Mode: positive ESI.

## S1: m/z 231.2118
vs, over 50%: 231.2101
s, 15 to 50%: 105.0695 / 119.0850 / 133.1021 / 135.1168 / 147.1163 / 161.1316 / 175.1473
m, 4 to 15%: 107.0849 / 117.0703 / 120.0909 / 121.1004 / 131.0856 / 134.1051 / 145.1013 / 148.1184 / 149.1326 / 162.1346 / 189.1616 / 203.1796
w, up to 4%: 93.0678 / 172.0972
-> Composition C17H27+; not identified further. Estimated probability 0.99. It comes off at 7.2 min.
Peaks: m/z 105.0695 C8H9+; m/z 107.0849 C8H11+; m/z 117.0703 C9H9+; m/z 119.0850 C9H11+; m/z 121.1004 C9H13+; m/z 131.0856 C10H11+; m/z 133.1021 C10H13+; m/z 135.1168 C10H15+; m/z 145.1013 C11H13+; m/z 147.1163 C11H15+; m/z 149.1326 C11H17+; m/z 161.1316 C12H17+; m/z 175.1473 C13H19+; m/z 203.1796 C15H23+; m/z 231.2101 C17H27+ (precursor)

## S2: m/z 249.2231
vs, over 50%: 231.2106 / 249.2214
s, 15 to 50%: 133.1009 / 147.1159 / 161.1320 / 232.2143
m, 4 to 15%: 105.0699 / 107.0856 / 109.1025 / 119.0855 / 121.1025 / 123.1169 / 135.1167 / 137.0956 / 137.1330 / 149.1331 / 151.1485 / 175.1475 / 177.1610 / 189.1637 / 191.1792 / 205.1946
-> Composition C17H29O+; not identified further. Estimated probability 1.00. It comes off at 7.2 min.
Peaks: m/z 105.0699 C8H9+; m/z 107.0856 C8H11+; m/z 119.0855 C9H11+; m/z 123.1169 C9H15+; m/z 133.1009 C10H13+; m/z 135.1167 C10H15+; m/z 137.0956 C9H13O+; m/z 137.1330 C10H17+; m/z 147.1159 C11H15+; m/z 149.1331 C11H17+; m/z 151.1485 C11H19+; m/z 161.1320 C12H17+; m/z 175.1475 C13H19+; m/z 189.1637 C14H21+; m/z 191.1792 C14H23+; m/z 205.1946 C15H25+; m/z 231.2106 C17H27+; m/z 249.2214 C17H29O+ (precursor)

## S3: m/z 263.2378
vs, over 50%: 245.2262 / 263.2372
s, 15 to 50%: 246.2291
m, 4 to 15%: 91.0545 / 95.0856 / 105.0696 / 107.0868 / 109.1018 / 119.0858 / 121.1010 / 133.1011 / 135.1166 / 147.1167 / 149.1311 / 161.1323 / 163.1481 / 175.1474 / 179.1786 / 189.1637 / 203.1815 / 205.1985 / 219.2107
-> Composition C18H31O+; not identified further. Likely class: Fatty Acyls. Estimated probability 1.00. It comes off at 8.1 min.
Peaks: m/z 91.0545 C7H7+; m/z 95.0856 C7H11+; m/z 105.0696 C8H9+; m/z 109.1018 C8H13+; m/z 119.0858 C9H11+; m/z 121.1010 C9H13+; m/z 133.1011 C10H13+; m/z 135.1166 C10H15+; m/z 147.1167 C11H15+; m/z 161.1323 C12H17+; m/z 163.1481 C12H19+; m/z 175.1474 C13H19+; m/z 179.1786 C13H23+; m/z 189.1637 C14H21+; m/z 219.2107 C16H27+; m/z 245.2262 C18H29+; m/z 263.2372 C18H31O+ (precursor)

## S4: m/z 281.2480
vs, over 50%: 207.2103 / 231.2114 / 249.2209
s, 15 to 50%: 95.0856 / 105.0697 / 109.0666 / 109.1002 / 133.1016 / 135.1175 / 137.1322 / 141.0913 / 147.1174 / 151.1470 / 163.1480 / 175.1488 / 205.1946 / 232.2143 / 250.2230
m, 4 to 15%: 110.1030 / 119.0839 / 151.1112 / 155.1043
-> Composition C18H33O2+; not identified further. Estimated probability 0.97. It comes off at 8.9 min.
Peaks: m/z 95.0856 C7H11+; m/z 105.0697 C8H9+; m/z 109.1002 C8H13+; m/z 133.1016 C10H13+; m/z 135.1175 C10H15+; m/z 137.1322 C10H17+; m/z 141.0913 C8H13O2+; m/z 147.1174 C11H15+; m/z 151.1112 C10H15O+; m/z 151.1470 C11H19+; m/z 163.1480 C12H19+; m/z 205.1946 C15H25+; m/z 207.2103 C15H27+; m/z 231.2114 C17H27+; m/z 249.2209 C17H29O+

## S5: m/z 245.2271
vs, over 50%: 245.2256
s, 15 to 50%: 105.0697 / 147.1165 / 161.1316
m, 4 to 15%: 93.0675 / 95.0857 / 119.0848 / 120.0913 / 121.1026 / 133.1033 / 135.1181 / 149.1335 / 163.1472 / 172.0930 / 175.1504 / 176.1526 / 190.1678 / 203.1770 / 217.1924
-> Composition C18H29+; not identified further. Possibly formed in the source. Estimated probability 0.95. It comes off at 8.1 min.
Peaks: m/z 95.0857 C7H11+; m/z 105.0697 C8H9+; m/z 119.0848 C9H11+; m/z 147.1165 C11H15+; m/z 149.1335 C11H17+; m/z 161.1316 C12H17+; m/z 163.1472 C12H19+; m/z 245.2256 C18H29+ (precursor)

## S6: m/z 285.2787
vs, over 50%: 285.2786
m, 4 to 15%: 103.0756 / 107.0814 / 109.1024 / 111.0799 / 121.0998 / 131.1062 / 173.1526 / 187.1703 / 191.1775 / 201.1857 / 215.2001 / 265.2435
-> Ion C18H37O2+, likely [M+H]+ of C18H36O2; structure open. Estimated probability 0.98. It comes off at 9.7 min.
Peaks: m/z 103.0756 C5H11O2+; m/z 111.0799 C7H11O+; m/z 131.1062 C7H15O2+; m/z 173.1526 C10H21O2+; m/z 187.1703 C11H23O2+; m/z 201.1857 C12H25O2+; m/z 215.2001 C13H27O2+; m/z 285.2786 C18H37O2+ (precursor)

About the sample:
Organism or sample type: Cyanobacteria
Acquired on: maXis
Title: Cyanobacteria Plate 32 33 34
